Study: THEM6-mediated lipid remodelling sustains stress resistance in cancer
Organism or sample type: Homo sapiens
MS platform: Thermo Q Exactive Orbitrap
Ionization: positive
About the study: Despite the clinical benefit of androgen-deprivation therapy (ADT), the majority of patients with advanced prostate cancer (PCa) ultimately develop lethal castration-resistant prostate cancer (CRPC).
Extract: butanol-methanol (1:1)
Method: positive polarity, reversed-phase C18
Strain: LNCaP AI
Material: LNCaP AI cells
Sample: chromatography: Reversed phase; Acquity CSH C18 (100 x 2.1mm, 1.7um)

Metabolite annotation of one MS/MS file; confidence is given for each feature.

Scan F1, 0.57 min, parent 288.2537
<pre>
88.0758 (336) (C4H10NO+)
106.0864 (999) (C4H12NO2+)
152.0938 (29)
172.0537 (31)
197.9664 (29)
227.2009 (237) (C14H27O2+ loss of C2H7NO)
288.2532 (209) (precursor)
</pre>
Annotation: [M+H]+ of C16H33NO3: Lauryl diethanolamide, CCCCCCCCCCCC(=O)N(CCO)CCO, or an isomer much like it. Likely class: Fatty Acyls. Confidence 0.99.
Ranked candidates for C16H33NO3 [M+H]+: Lauryl diethanolamide, CCCCCCCCCCCC(=O)N(CCO)CCO, p=0.16; other, p=0.84

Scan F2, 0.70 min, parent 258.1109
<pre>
86.0965 (21) (C5H12N+)
104.1072 (999) (C5H14NO+ choline)
125.0000 (29) (C2H6O4P+)
184.0736 (38) (C5H15NO4P+ phosphocholine head group)
258.1105 (417) (precursor)
</pre>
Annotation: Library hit: Glycero-3-phosphocholine; C8H21NO6P; [M]+; C[N+](C)(C)CCOP(=O)(O)OCC(O)CO. Belongs to Lipids and lipid-like molecules / Glycerophospholipids.

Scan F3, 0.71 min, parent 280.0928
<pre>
86.0966 (80) (C5H12N+)
104.1072 (582) (C5H14NO+ choline)
149.0235 (62)
150.0267 (56)
221.0189 (999) (C5H11NaO6P+ (*CCOP(=O)([O-])OCC(O)CO))
280.0924 (657) (precursor)
</pre>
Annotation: Glycero-3-phosphocholine, C[N+](C)(C)CCOP(=O)([O-])OCC(O)CO; C8H20NO6P, [M+Na]+. No standard was run. Likely class: Glycerophospholipids. Confidence 0.98.
Ranked candidates for C8H20NO6P [M+Na]+: Glycero-3-phosphocholine, C[N+](C)(C)CCOP(=O)([O-])OCC(O)CO, p=0.98; other, p=0.02

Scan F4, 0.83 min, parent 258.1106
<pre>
86.0965 (22) (C5H12N+)
104.1071 (999) (C5H14NO+ choline)
124.9997 (32) (C2H6O4P+)
184.0733 (42) (C5H15NO4P+ phosphocholine head group)
258.1109 (403) (precursor)
</pre>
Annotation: Glycero-3-phosphocholine, C8H21NO6P, [M]+, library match (level 2). SMILES C[N+](C)(C)CCOP(=O)(O)OCC(O)CO. Class: Lipids and lipid-like molecules / Glycerophospholipids.

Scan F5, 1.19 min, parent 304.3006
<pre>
58.0654 (19) (C3H8N+)
66.9515 (8)
73.9217 (9)
91.0540 (79) (C7H7+)
104.9827 (9)
212.2375 (95) (C14H30N+ loss of C7H8)
304.3001 (999) (precursor)
</pre>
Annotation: [M]+ of C21H38N: Benzododecinium, CCCCCCCCCCCC[N+](C)(C)Cc1ccccc1, or an isomer much like it. Likely class: Benzene and substituted derivatives. Confidence 0.94.
Ranked candidates for C21H38N [M]+: Benzododecinium, CCCCCCCCCCCC[N+](C)(C)Cc1ccccc1, p=0.94; other, p=0.06

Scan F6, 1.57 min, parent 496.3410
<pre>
184.0735 (999) (C5H15NO4P+)
398.8306 (27)
496.3393 (26) (precursor)
</pre>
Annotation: Ion formula C24H51NO7P+; adduct and structure open. Likely class: Glycerophospholipids. Confidence 0.99.

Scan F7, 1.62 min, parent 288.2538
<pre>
70.0652 (25) (C4H8N+)
88.0758 (462) (C4H10NO+)
106.0864 (999) (C4H12NO2+)
227.2003 (195) (C14H27O2+ loss of C2H7NO)
288.2533 (316) (precursor)
</pre>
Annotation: [M+H]+, C16H33NO3, CCCCCCCCCCCC(=O)N(CCO)CCO, Lauryl diethanolamide [level 2] Chain isomers are possible. Compound class: Lipids and lipid-like molecules > Fatty Acyls.

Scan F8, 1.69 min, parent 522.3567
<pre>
184.0736 (999) (C5H15NO4P+)
</pre>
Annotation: Ion formula C26H53NO7P+; adduct and structure open. Likely class: Glycerophospholipids. Confidence 1.00.

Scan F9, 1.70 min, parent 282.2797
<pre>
50.0193 (7)
57.0703 (12) (C4H9+)
63.8954 (9)
79.9434 (9)
83.0857 (20) (C6H11+)
93.0698 (13) (C7H9+)
95.0856 (17) (C7H11+)
97.1015 (16) (C7H13+)
109.1016 (11) (C8H13+)
121.1014 (14) (C9H13+)
185.0279 (10)
247.2421 (17) (C18H31+ loss of H2O + NH3)
252.2687 (75) (C17H34N+ loss of CH2O)
264.2686 (68) (C18H34N+ loss of H2O)
265.2531 (42) (C18H33O+ loss of NH3)
282.2794 (999) (precursor)
</pre>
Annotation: Ion formula C18H36NO+; adduct and structure open. Confidence 1.00.

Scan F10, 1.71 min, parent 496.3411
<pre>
86.0966 (43) (C5H12N+)
104.1072 (711) (C5H14NO+)
184.0736 (999) (C5H15NO4P+)
478.3297 (138) (C24H49NO6P+ loss of H2O)
496.3404 (318) (precursor)
</pre>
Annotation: Fragments are those of a lysophosphatidylcholine. Mass fits LPC 16:0, C24H50NO7P, as [M+H]+.

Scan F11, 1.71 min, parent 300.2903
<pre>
67.9704 (24)
81.9898 (23)
89.0599 (28)
104.0949 (25)
131.8970 (24)
180.9044 (25)
252.2679 (57) (C17H34N+ loss of CH4O2)
282.2793 (999) (C18H36NO+ loss of H2O)
</pre>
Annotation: C18H38NO2+; most likely C18H37NO2 as [M+H]+. No structure assigned. Confidence 0.76.

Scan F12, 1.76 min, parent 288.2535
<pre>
88.0759 (514) (C4H10NO+)
106.0864 (999) (C4H12NO2+)
227.2008 (208) (C14H27O2+ loss of C2H7NO)
270.2422 (26) (C16H32NO2+ loss of H2O)
288.2533 (294) (precursor)
</pre>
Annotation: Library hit: Lauryl diethanolamide; C16H33NO3; [M+H]+; CCCCCCCCCCCC(=O)N(CCO)CCO. Chain isomers are possible. Compound class: Fatty Acyls.

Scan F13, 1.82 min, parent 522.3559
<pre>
86.0965 (20)
104.1072 (43) (C5H14NO+)
184.0736 (999) (C5H15NO4P+)
522.3552 (34) (precursor)
</pre>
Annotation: Ion formula C26H53NO7P+; adduct and structure open. Likely class: Glycerophospholipids. Confidence 1.00.

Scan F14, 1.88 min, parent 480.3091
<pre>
153.9737 (21)
339.2898 (999) (C21H39O3+)
</pre>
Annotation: Ion formula C23H47NO7P+; adduct and structure open. Likely class: Glycerophospholipids. Confidence 0.96.

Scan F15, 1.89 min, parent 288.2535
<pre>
88.0759 (424) (C4H10NO+)
106.0864 (999) (C4H12NO2+)
227.2010 (193) (C14H27O2+ loss of C2H7NO)
288.2536 (263) (precursor)
</pre>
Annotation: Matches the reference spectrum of Lauryl diethanolamide. Formula C16H33NO3, ion [M+H]+, structure OCCN(CCO)C(=O)CCCCCCCCCCC. Branching and double-bond position are not determined by this spectrum. (Lipids and lipid-like molecules > Fatty Acyls)

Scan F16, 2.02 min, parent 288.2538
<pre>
70.0655 (49) (C4H8N+)
88.0758 (400) (C4H10NO+)
106.0864 (999) (C4H12NO2+)
227.2006 (223) (C14H27O2+ loss of C2H7NO)
270.2441 (23) (C16H32NO2+ loss of H2O)
288.2536 (283) (precursor)
</pre>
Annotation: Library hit: Lauryl diethanolamide; C16H33NO3; [M+H]+; C(CCCCCC)CCCCC(=O)N(CCO)CCO. Chain isomers are possible. Class: Lipids and lipid-like molecules / Fatty Acyls.

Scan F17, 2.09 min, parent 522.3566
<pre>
66.0414 (25)
72.9871 (28)
86.0966 (36)
104.1072 (771) (C5H14NO+)
181.2112 (30)
184.0736 (999) (C5H15NO4P+)
268.1554 (30)
343.7901 (34)
353.0943 (38)
410.6844 (35)
441.8801 (31)
504.3429 (146) (C26H51NO6P+ loss of H2O)
522.3552 (386) (precursor)
</pre>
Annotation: Fragments are those of a lysophosphatidylcholine. Mass fits LPC 18:1, C26H52NO7P, as [M+H]+.

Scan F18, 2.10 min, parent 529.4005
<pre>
79.9195 (48)
104.1071 (828) (C5H14NO+)
184.0735 (999) (C9H12O4+•)
295.1964 (55)
377.2750 (51)
511.3875 (202) (C32H51N2O3+ loss of H2O)
529.4000 (380) (precursor)
</pre>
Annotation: Precursor ion composition C32H53N2O4+; no structure assigned.

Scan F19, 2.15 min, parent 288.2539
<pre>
70.0653 (25) (C4H8N+)
88.0758 (485) (C4H10NO+)
106.0864 (999) (C4H12NO2+)
227.2007 (197) (C14H27O2+ loss of C2H7NO)
288.2535 (265) (precursor)
</pre>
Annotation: [M+H]+, C16H33NO3, CCCCCCCCCCCC(=O)N(CCO)CCO, Lauryl diethanolamide [level 2] The spectrum does not place double bonds or branches. Belongs to Lipids and lipid-like molecules > Fatty Acyls.

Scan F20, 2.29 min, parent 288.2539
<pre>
70.0654 (56) (C4H8N+)
88.0758 (498) (C4H10NO+)
106.0864 (999) (C4H12NO2+)
227.2006 (226) (C14H27O2+ loss of C2H7NO)
288.2533 (255) (precursor)
</pre>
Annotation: [M+H]+ of C16H33NO3: Lauryl diethanolamide, CCCCCCCCCCCC(=O)N(CCO)CCO, or an isomer much like it. Likely class: Fatty Acyls. Confidence 0.99.
Ranked candidates for C16H33NO3 [M+H]+: Lauryl diethanolamide, CCCCCCCCCCCC(=O)N(CCO)CCO, p=0.16; other, p=0.84

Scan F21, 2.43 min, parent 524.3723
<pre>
54.9429 (22)
79.9956 (21)
104.1072 (169) (C5H14NO+)
184.0735 (999) (C5H15NO4P+)
272.8050 (23)
314.9648 (29)
506.3606 (32)
506.4276 (27)
513.2524 (31)
524.3722 (51) (precursor)
</pre>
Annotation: Fragments are those of a lysophosphatidylcholine. Mass fits LPC 18:0, C26H54NO7P, as [M+H]+.

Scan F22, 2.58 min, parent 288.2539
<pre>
70.0652 (25) (C4H8N+)
88.0758 (499) (C4H10NO+)
106.0864 (999) (C4H12NO2+)
227.2009 (245) (C14H27O2+ loss of C2H7NO)
270.2427 (23) (C16H32NO2+ loss of H2O)
288.2537 (328) (precursor)
</pre>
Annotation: Neutral formula C16H33NO3 ([M+H]+); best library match Lauryl diethanolamide, SMILES CCCCCCCCCCCC(=O)N(CCO)CCO. The spectrum does not place double bonds or branches. (Fatty Acyls)

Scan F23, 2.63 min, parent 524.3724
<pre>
89.0598 (21)
104.1071 (739) (C5H14NO+)
184.0734 (999) (C5H15NO4P+)
187.0792 (28)
242.0999 (22)
247.0265 (21)
506.3616 (130) (C26H53NO6P+ loss of H2O)
524.3720 (365) (precursor)
</pre>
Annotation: Level 3: LPC 18:0 | C26H54NO7P | [M+H]+.

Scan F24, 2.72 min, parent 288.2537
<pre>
88.0759 (492) (C4H10NO+)
106.0865 (999) (C4H12NO2+)
227.2009 (223) (C14H27O2+ loss of C2H7NO)
288.2535 (316) (precursor)
</pre>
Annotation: Neutral formula C16H33NO3 ([M+H]+); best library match Lauryl diethanolamide, SMILES C(CO)N(CCO)C(=O)CCCCCCCCCCC. Chain isomers are possible. Class: Fatty Acyls.

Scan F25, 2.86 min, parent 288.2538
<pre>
88.0758 (488) (C4H10NO+)
106.0864 (999) (C4H12NO2+)
227.2003 (225) (C14H27O2+ loss of C2H7NO)
270.2430 (23) (C16H32NO2+ loss of H2O)
288.2534 (311) (precursor)
</pre>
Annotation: Lauryl diethanolamide, C16H33NO3, [M+H]+, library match (level 2). SMILES OCCN(CCO)C(=O)CCCCCCCCCCC Chain, branch and double-bond positions are not determined. Compound class: Fatty Acyls.

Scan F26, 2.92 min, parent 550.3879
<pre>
104.1071 (758) (C5H14NO+)
125.1167 (41)
148.8228 (40)
153.8697 (43)
184.0736 (999) (C5H15NO4P+)
256.8915 (46)
484.7133 (51)
532.3713 (180)
550.3864 (350) (precursor)
</pre>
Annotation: LPC 20:1, C28H56NO7P, [M+H]+; lysophosphatidylcholine by its class-specific fragments.

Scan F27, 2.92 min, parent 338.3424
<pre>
57.0703 (70) (C4H9+)
69.0701 (101) (C5H9+)
80.9957 (59)
81.0700 (114) (C6H9+)
95.0857 (128) (C7H11+)
97.1013 (315) (C7H13+)
109.1012 (112) (C8H13+)
111.1168 (111) (C8H15+)
114.0908 (69) (C6H12NO+)
121.1013 (89) (C9H13+)
123.1169 (76)
135.1170 (68) (C10H15+)
149.1327 (112) (C11H17+)
223.2064 (63)
261.8639 (65)
303.3051 (307) (C22H39+ loss of H2O + NH3)
321.3150 (383) (C22H41O+ loss of NH3)
338.3423 (999) (precursor)
</pre>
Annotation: Level 3: C22H43NO | [M+H]+ | FA 22:1 amide or isomer. The chain is known only by its carbons and double bonds. Class: fatty acid amide.

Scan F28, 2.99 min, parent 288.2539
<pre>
88.0758 (493) (C4H10NO+)
106.0865 (999) (C4H12NO2+)
227.2008 (205) (C14H27O2+ loss of C2H7NO)
288.2539 (305) (precursor)
</pre>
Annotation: C16H33NO3, seen as [M+H]+. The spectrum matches Lauryl diethanolamide, CCCCCCCCCCCC(=O)N(CCO)CCO (MSI level 2). The spectrum does not place double bonds or branches. Belongs to Lipids and lipid-like molecules > Fatty Acyls.

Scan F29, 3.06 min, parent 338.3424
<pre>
57.0702 (119) (C4H9+)
69.0699 (77) (C5H9+)
71.0860 (67) (C5H11+)
81.0700 (117) (C6H9+)
83.0857 (227) (C6H11+)
95.0857 (126) (C7H11+)
97.1013 (304) (C7H13+)
109.1011 (108) (C8H13+)
111.0804 (74) (C7H11O+)
111.1170 (90) (C8H15+)
114.0915 (109) (C6H12NO+)
121.1009 (71) (C9H13+)
123.1174 (65) (C9H15+)
135.1162 (82) (C10H15+)
149.1329 (68) (C11H17+)
303.3046 (318) (C22H39+ loss of H2O + NH3)
321.3150 (353) (C22H41O+ loss of NH3)
338.3426 (999) (precursor)
</pre>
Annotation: C22H44NO+; most likely C22H43NO as [M+H]+. No structure assigned. Likely class: Fatty Acyls. Confidence 0.96.
